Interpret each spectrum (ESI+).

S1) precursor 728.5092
Abundant, 30-100%	67.055 [C5H7+]	81.071 [C6H9+]	95.086 [C7H11+]	147.044 [C9H7O2+]	469.404 [C32H53O2+]	487.414 [C32H55O3+]
Less abundant, 10-30%	91.055 [C7H7+]	93.070 [C7H9+]	119.049 [C8H7O+]	121.101 [C9H13+]
Call: Ion C43H70NO8+, likely [M+NH4]+ of C43H66O8; structure open. (p = 0.96). CE 27.5.

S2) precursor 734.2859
Abundant, 30-100%	137.060 [C8H9O2+]
Less abundant, 10-30%	131.049 [C9H7O+]	149.060 [C9H9O2+]	187.075 [C12H11O2+]	311.127 [C19H19O4+]	339.123 [C20H19O5+]	357.133 [C20H21O6+]
Low abundance, 0-10%	85.029 [C4H5O2+]	165.055 [C9H9O3+]	175.075 [C11H11O2+]
Call: Ion C32H48NO18+, likely [M+NH4]+ of C32H44O18; structure open. (p = 0.99). CE 27.5.

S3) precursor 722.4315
Abundant, 30-100%	109.029 [C6H5O2+]	159.065 [C7H11O4+]
Less abundant, 10-30%	53.039 [C4H5+]	57.034 [C3H5O+]	81.034 [C5H5O+]	97.029 [C5H5O2+]	117.055 [C5H9O3+]	127.039 [C6H7O3+]	187.061 [C8H11O5+]
Low abundance, 0-10%	99.045 [C5H7O2+]
Call: Ion C35H64NO14+, likely [M+NH4]+ of C35H60O14; structure open. (p = 0.96). CE 27.5.

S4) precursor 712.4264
Abundant, 30-100%	67.055 [C5H7+]	81.070 [C6H9+]	93.070 [C7H9+]	107.086 [C8H11+]	135.080 [C9H11O+]	163.075 [C10H11O2+]	199.096 [C10H15O4+]	255.122 [C13H19O5+]	335.258 [C21H35O3+]	515.336
Call: Ion C37H62NO12+, likely [M+NH4]+ of C37H58O12; structure open. (p = 0.94). CE 27.5.

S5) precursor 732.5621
Abundant, 30-100%	60.045 [C2H6NO+]	552.499 [C34H66NO4+ (C6H12O6 lost)]
Less abundant, 10-30%	55.055 [C4H7+]	67.055 [C5H7+]	69.071 [C5H9+]	81.071 [C6H9+]	95.086 [C7H11+]	262.253 [C18H32N+]	280.264 [C18H34NO+]	570.510 [C34H68NO5+ (C6H10O5 lost)]
Call: Ion C40H78NO10+, likely [M+H]+ of C40H77NO10; structure open. Likely class: Sphingolipids. (p = 0.95). CE 27.5.

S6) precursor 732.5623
Abundant, 30-100%	60.045 [C2H6NO+]	262.253 [C18H32N+]	280.264 [C18H34NO+]	552.499 [C34H66NO4+ (C6H12O6 lost)]
Less abundant, 10-30%	67.055 [C5H7+]	69.071 [C5H9+]	81.071 [C6H9+]	83.086 [C6H11+]	95.086 [C7H11+]	547.484
Call: Ion C40H78NO10+, likely [M+H]+ of C40H77NO10; structure open. Likely class: Sphingolipids. (p = 0.92). CE 27.5.

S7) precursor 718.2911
Abundant, 30-100%	85.029 [C4H5O2+]	137.060 [C8H9O2+]	187.075 [C12H11O2+]	341.138 [C20H21O5+]
Less abundant, 10-30%	131.049 [C9H7O+]	175.075 [C11H11O2+]	189.091 [C12H13O2+]	217.086 [C13H13O3+]	291.101 [C19H15O3+]	323.128 [C20H19O4+]
Call: Ion C32H48NO17+, likely [M+NH4]+ of C32H44O17; structure open. Likely class: Lignan glycosides. (p = 0.98). CE 27.5.

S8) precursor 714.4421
Abundant, 30-100%	60.045	67.055 [C5H7+]	79.055 [C6H7+]	81.070 [C6H9+]	91.055 [C7H7+]	93.070 [C7H9+]	95.086 [C7H11+]	147.044 [C9H7O2+]	309.242 [C19H33O3+]	517.352 [C31H49O6+ (C6H15NO6 lost)]
Call: The ion is C37H64NO12+. (p = 0.93). CE 27.5.

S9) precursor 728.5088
Abundant, 30-100%	67.055 [C5H7+]	81.070 [C6H9+]	91.054 [C7H7+]	93.070 [C7H9+]	95.086 [C7H11+]	121.101 [C9H13+]	147.044 [C9H7O2+]	469.403 [C32H53O2+]	487.415 [C32H55O3+]
Less abundant, 10-30%	105.070 [C8H9+]
Call: Ion C43H70NO8+, likely [M+NH4]+ of C43H66O8; structure open. (p = 0.96). CE 27.5.

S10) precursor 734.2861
Abundant, 30-100%	137.060 [C8H9O2+]
Less abundant, 10-30%	131.049 [C9H7O+]	187.075 [C12H11O2+]	233.080 [C13H13O4+]	311.128 [C19H19O4+]	339.123 [C20H19O5+]	357.132
Low abundance, 0-10%	85.029 [C4H5O2+]	149.060 [C9H9O2+]	175.076 [C11H11O2+]
Call: Ion C32H48NO18+, likely [M+NH4]+ of C32H44O18; structure open. (p = 0.99). CE 27.5.

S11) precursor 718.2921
Abundant, 30-100%	137.060 [C8H9O2+]	187.075 [C12H11O2+]	341.138 [C20H21O5+]
Less abundant, 10-30%	131.049 [C9H7O+]	175.075 [C11H11O2+]	189.091 [C12H13O2+]	217.086 [C13H13O3+]	291.101 [C19H15O3+]	311.127 [C19H19O4+]	323.128 [C20H19O4+]
Call: Ion C32H48NO17+, likely [M+NH4]+ of C32H44O17; structure open. Likely class: Lignan glycosides. (p = 1.00). CE 27.5.

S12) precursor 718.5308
Abundant, 30-100%	57.071 [C4H9+]	71.086 [C5H11+]	89.060 [C4H9O2+]	133.086 [C6H13O3+]
Less abundant, 10-30%	85.102 [C6H13+]	87.045 [C4H7O2+]	117.091 [C6H13O2+]	130.086	177.112 [C8H17O4+]
Low abundance, 0-10%	73.065 [C4H9O+]
Call: The ion is C35H76NO13+. (p = 1.00). CE 27.5.

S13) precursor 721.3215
Abundant, 30-100%	219.101 [C13H15O3+]
Less abundant, 10-30%	174.068 [C11H10O2+•]	189.091 [C12H13O2+]
Low abundance, 0-10%	93.071 [C7H9+]	131.086 [C10H11+]	141.070 [C11H9+]	157.065 [C11H9O+]	159.081 [C11H11O+]	201.091 [C13H13O2+]	219.080 [C16H11O+]
Call: The ion is C40H49O12+. (p = 1.00). CE 27.5.
Candidates for C20H24O6 [2M+H]+, with the chance of each: 0.30 Isolariciresinol, COc1cc(C2c3cc(O)c(OC)cc3CC(CO)C2CO)ccc1O | 0.70 none of these

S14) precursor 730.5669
Abundant, 30-100%	71.086 [C5H11+]	89.060 [C4H9O2+]	130.086	133.086 [C6H13O3+]
Less abundant, 10-30%	57.071 [C4H9+]	85.102 [C6H13+]	132.102	177.112 [C8H17O4+]
Low abundance, 0-10%	87.045 [C4H7O2+]	134.082
Call: The ion is C37H80NO12+. Likely class: Organooxygen compounds. (p = 0.98). CE 27.5.

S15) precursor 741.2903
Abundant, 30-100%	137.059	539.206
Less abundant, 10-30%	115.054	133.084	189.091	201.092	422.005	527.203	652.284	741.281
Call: Unknown. CE 27.5.

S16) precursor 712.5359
Abundant, 30-100%	132.102
Less abundant, 10-30%	58.066	260.237 [C18H30N+]
Low abundance, 0-10%	59.074	67.055 [C5H7+]	81.070 [C6H9+]	91.055 [C7H7+]	94.066	105.070 [C8H9+]	532.472 [C34H62NO3+ (C6H12O6 lost)]
Call: Best ion formula, uncertain: C40H74NO9+. (p = 0.82). CE 27.5.

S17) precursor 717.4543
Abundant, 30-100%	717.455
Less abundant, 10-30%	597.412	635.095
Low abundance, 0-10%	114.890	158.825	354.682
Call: Unassigned. CE 27.5.

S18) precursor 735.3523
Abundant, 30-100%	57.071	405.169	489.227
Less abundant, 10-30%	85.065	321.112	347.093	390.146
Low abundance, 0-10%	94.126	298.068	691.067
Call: Unknown. CE 27.5.

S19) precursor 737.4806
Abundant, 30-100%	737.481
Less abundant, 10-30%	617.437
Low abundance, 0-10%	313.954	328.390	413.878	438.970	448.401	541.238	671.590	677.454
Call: Unassigned. CE 27.5.

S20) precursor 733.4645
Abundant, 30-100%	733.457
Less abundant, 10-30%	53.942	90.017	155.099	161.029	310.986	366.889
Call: Unassigned. CE 27.5.

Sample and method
Organism listed for the study: Ginkgo biloba
Instrument: Q Exactive
Title: Reference metabolome of Ginkgo biloba, several tissues, redundant spectra removed
